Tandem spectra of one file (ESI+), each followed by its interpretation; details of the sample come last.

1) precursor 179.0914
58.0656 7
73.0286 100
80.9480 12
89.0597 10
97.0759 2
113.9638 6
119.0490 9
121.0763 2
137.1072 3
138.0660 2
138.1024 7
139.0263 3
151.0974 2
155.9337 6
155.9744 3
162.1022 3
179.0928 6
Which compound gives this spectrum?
The ion is C7H15O5+. Another ion of the same compound would help confirm this. Estimated probability 0.90. Retention 315 s.
Assigned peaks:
- m/z 73.0286 C3H5O2+ (loss of C4H10O3)
- m/z 89.0597 C4H9O2+ (loss of C3H6O3)
- m/z 179.0928 C7H15O5+ (precursor)

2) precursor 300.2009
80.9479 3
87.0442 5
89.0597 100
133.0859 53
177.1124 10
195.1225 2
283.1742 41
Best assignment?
C12H26O7, seen as [M+NH4]+; assigned to Hexaethylene glycol, OCCOCCOCCOCCOCCOCCO. Class: Organooxygen compounds. Estimated probability 0.95. Retention 316 s.
Candidates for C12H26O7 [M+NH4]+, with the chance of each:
- Hexaethylene glycol, OCCOCCOCCOCCOCCOCCO (0.95)
- other (0.05)
Assigned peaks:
- m/z 87.0442 C4H7O2+
- m/z 89.0597 C4H9O2+ from *CCOCCO
- m/z 133.0859 C6H13O3+ from *CCOCCOCCO
- m/z 283.1742 C12H27O7+ (loss of NH3)

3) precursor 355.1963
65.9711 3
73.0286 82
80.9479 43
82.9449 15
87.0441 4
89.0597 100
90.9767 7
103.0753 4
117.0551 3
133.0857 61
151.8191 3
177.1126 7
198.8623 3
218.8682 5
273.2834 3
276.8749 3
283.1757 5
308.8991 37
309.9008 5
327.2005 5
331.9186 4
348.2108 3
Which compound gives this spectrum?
Likely formula C15H30O9 ([M+H]+, ion C15H31O9+). Estimated probability 0.94. Retention 319 s.
Candidates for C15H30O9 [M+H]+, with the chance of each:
- O=COCCOCCOCCOCCOCCOCCOCCO (in silico) (0.22)
- other (0.78)
Assigned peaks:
- m/z 73.0286 C3H5O2+
- m/z 89.0597 C4H9O2+
- m/z 103.0753 C5H11O2+
- m/z 133.0857 C6H13O3+
- m/z 177.1126 C8H17O4+ (loss of C7H14O5)
- m/z 283.1757 C12H27O7+ (loss of C3H4O2)
- m/z 327.2005 C14H31O8+ (loss of CO)

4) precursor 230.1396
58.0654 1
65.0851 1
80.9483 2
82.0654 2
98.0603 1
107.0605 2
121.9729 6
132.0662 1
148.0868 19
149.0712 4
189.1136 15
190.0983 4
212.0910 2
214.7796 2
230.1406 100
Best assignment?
The ion is C12H16N5+. Estimated probability 0.94. Retention 319 s.
Assigned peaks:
- m/z 58.0654 C3H8N+ (loss of C9H8N4)
- m/z 82.0654 C5H8N+ (loss of C7H8N4)
- m/z 107.0605 C6H7N2+ (loss of C6H9N3)
- m/z 148.0868 C8H10N3+ (loss of C4H6N2)
- m/z 189.1136 C10H13N4+ (loss of C2H3N)
- m/z 230.1406 C12H16N5+ (precursor)

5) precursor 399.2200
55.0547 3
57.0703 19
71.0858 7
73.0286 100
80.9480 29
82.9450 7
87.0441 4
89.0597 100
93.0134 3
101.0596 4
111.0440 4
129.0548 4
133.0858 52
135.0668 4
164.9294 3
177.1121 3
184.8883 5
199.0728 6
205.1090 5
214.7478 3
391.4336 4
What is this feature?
Likely formula C17H34O10 ([M+H]+, ion C17H35O10+). Estimated probability 0.91. Retention 320 s.
Candidates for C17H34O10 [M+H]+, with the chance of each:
- O=COCCOCCOCCOCCOCCOCCOCCOCCO (in silico) (0.17)
- O=C(O)CCOCCOCCOCCOCCOCCOCCOCCO (0.15)
- other (0.68)
Assigned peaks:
- m/z 57.0703 C4H9+
- m/z 71.0858 C5H11+
- m/z 73.0286 C3H5O2+
- m/z 87.0441 C4H7O2+
- m/z 89.0597 C4H9O2+
- m/z 111.0440 C6H7O2+
- m/z 133.0858 C6H13O3+

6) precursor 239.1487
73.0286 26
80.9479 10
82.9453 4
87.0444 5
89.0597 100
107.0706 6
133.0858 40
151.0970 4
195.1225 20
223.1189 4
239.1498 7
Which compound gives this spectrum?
The ion is C10H23O6+. May be an in-source fragment. Estimated probability 1.00. Retention 320 s.
Assigned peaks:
- m/z 73.0286 C3H5O2+ (loss of C7H18O4)
- m/z 87.0444 C4H7O2+ (loss of C6H16O4)
- m/z 89.0597 C4H9O2+ (loss of C6H14O4)
- m/z 107.0706 C4H11O3+ (loss of C6H12O3)
- m/z 133.0858 C6H13O3+ (loss of C4H10O3)
- m/z 151.0970 C6H15O4+ (loss of C4H8O2)
- m/z 195.1225 C8H19O5+ (loss of C2H4O)
- m/z 239.1498 C10H23O6+ (precursor)

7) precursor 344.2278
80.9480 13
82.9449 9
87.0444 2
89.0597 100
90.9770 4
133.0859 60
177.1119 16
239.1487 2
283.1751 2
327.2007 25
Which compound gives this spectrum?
C14H30O8, seen as [M+NH4]+; assigned to heptaethylene glycol, OCCOCCOCCOCCOCCOCCOCCO. Class: Organooxygen compounds. Estimated probability 0.95. Retention 320 s.
Candidates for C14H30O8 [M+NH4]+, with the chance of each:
- heptaethylene glycol, OCCOCCOCCOCCOCCOCCOCCO (0.95)
- other (0.05)
Assigned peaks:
- m/z 89.0597 C4H9O2+ from *CCOCCO
- m/z 133.0859 C6H13O3+ from *CCOCCOCCO
- m/z 177.1119 C8H17O4+ from *CCOCCOCCOCCO
- m/z 327.2007 C14H31O8+ (loss of NH3)

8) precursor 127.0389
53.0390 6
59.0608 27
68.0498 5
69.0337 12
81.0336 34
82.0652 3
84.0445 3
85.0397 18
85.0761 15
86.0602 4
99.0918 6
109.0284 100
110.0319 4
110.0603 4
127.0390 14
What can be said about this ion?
The ion is C6H7O3+. Estimated probability 1.00. Retention 326 s.
Assigned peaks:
- m/z 53.0390 C4H5+ (loss of C2H2O3)
- m/z 69.0337 C4H5O+ (loss of C2H2O2)
- m/z 81.0336 C5H5O+ (loss of CH2O2)
- m/z 109.0284 C6H5O2+ (loss of H2O)
- m/z 127.0390 C6H7O3+ (precursor)

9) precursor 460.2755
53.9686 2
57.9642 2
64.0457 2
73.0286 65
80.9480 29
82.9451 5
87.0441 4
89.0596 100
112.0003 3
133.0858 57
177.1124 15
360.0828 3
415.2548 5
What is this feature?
Likely formula C19H38O11 ([M+NH4]+, ion C19H42NO11+). Class: Carboxylic acids and derivatives. Estimated probability 0.95. Retention 326 s.
Candidates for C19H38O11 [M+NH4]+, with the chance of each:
- O=COCCOCCOCCOCCOCCOCCOCCOCCOCCO (in silico) (0.21)
- other (0.79)
Assigned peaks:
- m/z 73.0286 C3H5O2+
- m/z 87.0441 C4H7O2+
- m/z 89.0596 C4H9O2+
- m/z 133.0858 C6H13O3+
- m/z 177.1124 C8H17O4+
- m/z 415.2548 C18H39O10+ (loss of CH3NO)

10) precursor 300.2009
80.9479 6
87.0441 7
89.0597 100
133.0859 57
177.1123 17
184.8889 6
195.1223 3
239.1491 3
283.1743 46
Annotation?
C12H26O7, seen as [M+NH4]+; assigned to Hexaethylene glycol, OCCOCCOCCOCCOCCOCCO. Estimated probability 0.94. Retention 327 s.
Candidates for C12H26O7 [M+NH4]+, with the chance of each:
- Hexaethylene glycol, OCCOCCOCCOCCOCCOCCO (0.94)
- other (0.06)
Assigned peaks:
- m/z 87.0441 C4H7O2+
- m/z 89.0597 C4H9O2+ from *CCOCCO
- m/z 133.0859 C6H13O3+ from *CCOCCOCCO
- m/z 283.1743 C12H27O7+ (loss of NH3)

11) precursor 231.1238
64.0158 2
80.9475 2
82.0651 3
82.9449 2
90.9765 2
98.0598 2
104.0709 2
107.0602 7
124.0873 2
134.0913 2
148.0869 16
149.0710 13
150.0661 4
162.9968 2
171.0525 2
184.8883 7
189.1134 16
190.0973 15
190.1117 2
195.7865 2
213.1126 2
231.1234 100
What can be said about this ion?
The ion is C12H15N4O+. Estimated probability 0.99. Retention 330 s.
Assigned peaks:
- m/z 82.0651 C5H8N+ (loss of C7H7N3O)
- m/z 98.0598 C5H8NO+ (loss of C7H7N3)
- m/z 107.0602 C6H7N2+ (loss of C6H8N2O)
- m/z 124.0873 C6H10N3+ (loss of C6H5NO)
- m/z 148.0869 C8H10N3+ (loss of C4H5NO)
- m/z 149.0710 C8H9N2O+ (loss of C4H6N2)
- m/z 150.0661 C7H8N3O+ (loss of C5H7N)
- m/z 189.1134 C10H13N4+ (loss of C2H2O)
- m/z 190.0973 C10H12N3O+ (loss of C2H3N)
- m/z 213.1126 C12H13N4+ (loss of H2O)
- m/z 231.1234 C12H15N4O+ (precursor)

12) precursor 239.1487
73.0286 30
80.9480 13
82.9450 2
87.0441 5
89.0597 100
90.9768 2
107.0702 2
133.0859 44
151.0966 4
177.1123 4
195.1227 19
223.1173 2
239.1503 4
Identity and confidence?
The ion is C10H23O6+. Class: Organooxygen compounds. May be an in-source fragment. Estimated probability 1.00. Retention 331 s.
Assigned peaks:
- m/z 73.0286 C3H5O2+ (loss of C7H18O4)
- m/z 87.0441 C4H7O2+ (loss of C6H16O4)
- m/z 89.0597 C4H9O2+ (loss of C6H14O4)
- m/z 133.0859 C6H13O3+ (loss of C4H10O3)
- m/z 177.1123 C8H17O4+ (loss of C2H6O2)
- m/z 195.1227 C8H19O5+ (loss of C2H4O)
- m/z 239.1503 C10H23O6+ (precursor)

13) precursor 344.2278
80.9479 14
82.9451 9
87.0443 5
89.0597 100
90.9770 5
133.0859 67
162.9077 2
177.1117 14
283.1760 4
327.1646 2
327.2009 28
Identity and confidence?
C14H30O8, seen as [M+NH4]+; assigned to heptaethylene glycol, OCCOCCOCCOCCOCCOCCOCCO. Estimated probability 0.95. Retention 331 s.
Candidates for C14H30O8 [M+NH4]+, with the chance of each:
- heptaethylene glycol, OCCOCCOCCOCCOCCOCCOCCO (0.95)
- other (0.05)
Assigned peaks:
- m/z 87.0443 C4H7O2+
- m/z 89.0597 C4H9O2+ from *CCOCCO
- m/z 133.0859 C6H13O3+ from *CCOCCOCCO
- m/z 177.1117 C8H17O4+ from *CCOCCOCCOCCO
- m/z 283.1760 C12H27O7+ from *OCCOCCOCCOCCOCCOCCO
- m/z 327.2009 C14H31O8+ (loss of NH3)

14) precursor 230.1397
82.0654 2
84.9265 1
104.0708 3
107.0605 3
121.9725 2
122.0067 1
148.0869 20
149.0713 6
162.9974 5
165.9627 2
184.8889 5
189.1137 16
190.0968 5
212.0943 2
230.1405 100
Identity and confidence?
The ion is C12H16N5+. Estimated probability 0.94. Retention 331 s.
Assigned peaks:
- m/z 82.0654 C5H8N+ (loss of C7H8N4)
- m/z 107.0605 C6H7N2+ (loss of C6H9N3)
- m/z 148.0869 C8H10N3+ (loss of C4H6N2)
- m/z 189.1137 C10H13N4+ (loss of C2H3N)
- m/z 230.1405 C12H16N5+ (precursor)

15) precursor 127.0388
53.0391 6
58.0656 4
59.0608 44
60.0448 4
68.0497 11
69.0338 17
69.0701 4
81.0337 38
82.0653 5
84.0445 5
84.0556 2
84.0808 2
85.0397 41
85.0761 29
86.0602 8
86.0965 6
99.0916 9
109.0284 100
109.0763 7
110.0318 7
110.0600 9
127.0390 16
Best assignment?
The ion is C6H7O3+. Estimated probability 1.00. Retention 337 s.
Assigned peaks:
- m/z 53.0391 C4H5+ (loss of C2H2O3)
- m/z 69.0338 C4H5O+ (loss of C2H2O2)
- m/z 81.0337 C5H5O+ (loss of CH2O2)
- m/z 109.0284 C6H5O2+ (loss of H2O)
- m/z 127.0390 C6H7O3+ (precursor)

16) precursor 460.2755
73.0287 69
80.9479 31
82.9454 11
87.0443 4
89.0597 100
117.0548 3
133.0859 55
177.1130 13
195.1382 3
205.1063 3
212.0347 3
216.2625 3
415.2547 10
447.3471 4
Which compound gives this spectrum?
Likely formula C19H38O11 ([M+NH4]+, ion C19H42NO11+). Estimated probability 0.95. Retention 337 s.
Candidates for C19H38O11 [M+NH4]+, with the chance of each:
- O=COCCOCCOCCOCCOCCOCCOCCOCCOCCO (in silico) (0.21)
- other (0.79)
Assigned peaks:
- m/z 73.0287 C3H5O2+
- m/z 89.0597 C4H9O2+
- m/z 133.0859 C6H13O3+
- m/z 177.1130 C8H17O4+
- m/z 415.2547 C18H39O10+ (loss of CH3NO)

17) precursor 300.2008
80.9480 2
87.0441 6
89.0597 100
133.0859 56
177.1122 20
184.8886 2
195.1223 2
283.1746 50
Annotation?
C12H26O7, seen as [M+NH4]+; assigned to Hexaethylene glycol, OCCOCCOCCOCCOCCOCCO. Estimated probability 0.95. Retention 338 s.
Candidates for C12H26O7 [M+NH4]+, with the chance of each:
- Hexaethylene glycol, OCCOCCOCCOCCOCCOCCO (0.95)
- other (0.05)
Assigned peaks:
- m/z 87.0441 C4H7O2+
- m/z 89.0597 C4H9O2+ from *CCOCCO
- m/z 133.0859 C6H13O3+ from *CCOCCOCCO
- m/z 283.1746 C12H27O7+ (loss of NH3)

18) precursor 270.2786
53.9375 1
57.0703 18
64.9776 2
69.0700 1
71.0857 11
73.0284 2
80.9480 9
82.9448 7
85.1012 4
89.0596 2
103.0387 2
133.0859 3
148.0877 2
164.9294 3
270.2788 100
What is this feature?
The ion is C17H36NO+. Estimated probability 0.99. Retention 339 s.
Assigned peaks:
- m/z 57.0703 C4H9+
- m/z 69.0700 C5H9+
- m/z 71.0857 C5H11+ (loss of C12H25NO)
- m/z 85.1012 C6H13+ (loss of C11H23NO)
- m/z 270.2788 C17H36NO+ (precursor)

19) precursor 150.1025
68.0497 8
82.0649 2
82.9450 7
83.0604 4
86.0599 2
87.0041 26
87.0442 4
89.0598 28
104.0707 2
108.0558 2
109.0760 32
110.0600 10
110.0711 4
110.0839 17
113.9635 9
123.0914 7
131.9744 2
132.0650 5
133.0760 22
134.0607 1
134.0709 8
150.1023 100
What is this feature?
The ion is C8H12N3+. Estimated probability 0.98. Retention 340 s.
Assigned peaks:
- m/z 68.0497 C4H6N+ (loss of C4H6N2)
- m/z 82.0649 C5H8N+ (loss of C3H4N2)
- m/z 83.0604 C4H7N2+ (loss of C4H5N)
- m/z 108.0558 C5H6N3+ (loss of C3H6)
- m/z 109.0760 C6H9N2+ (loss of C2H3N)
- m/z 110.0711 C5H8N3+ (loss of C3H4)
- m/z 123.0914 C7H11N2+ (loss of HCN)
- m/z 133.0760 C8H9N2+ (loss of NH3)
- m/z 134.0709 C7H8N3+ (loss of CH4)
- m/z 150.1023 C8H12N3+ (precursor)

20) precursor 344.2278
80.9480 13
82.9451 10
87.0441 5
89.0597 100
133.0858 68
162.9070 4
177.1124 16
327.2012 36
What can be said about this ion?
C14H30O8, seen as [M+NH4]+; assigned to heptaethylene glycol, OCCOCCOCCOCCOCCOCCOCCO. Class: Organooxygen compounds. Estimated probability 0.95. Retention 342 s.
Candidates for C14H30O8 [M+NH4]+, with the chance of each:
- heptaethylene glycol, OCCOCCOCCOCCOCCOCCOCCO (0.95)
- other (0.05)
Assigned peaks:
- m/z 87.0441 C4H7O2+
- m/z 89.0597 C4H9O2+ from *CCOCCO
- m/z 133.0858 C6H13O3+ from *CCOCCOCCO
- m/z 177.1124 C8H17O4+ from *CCOCCOCCOCCO
- m/z 327.2012 C14H31O8+ (loss of NH3)

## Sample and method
Instrument: Q Exactive
Run type: blank
Method: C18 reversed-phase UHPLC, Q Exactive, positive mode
Data set: EMP 500 Metabolomics
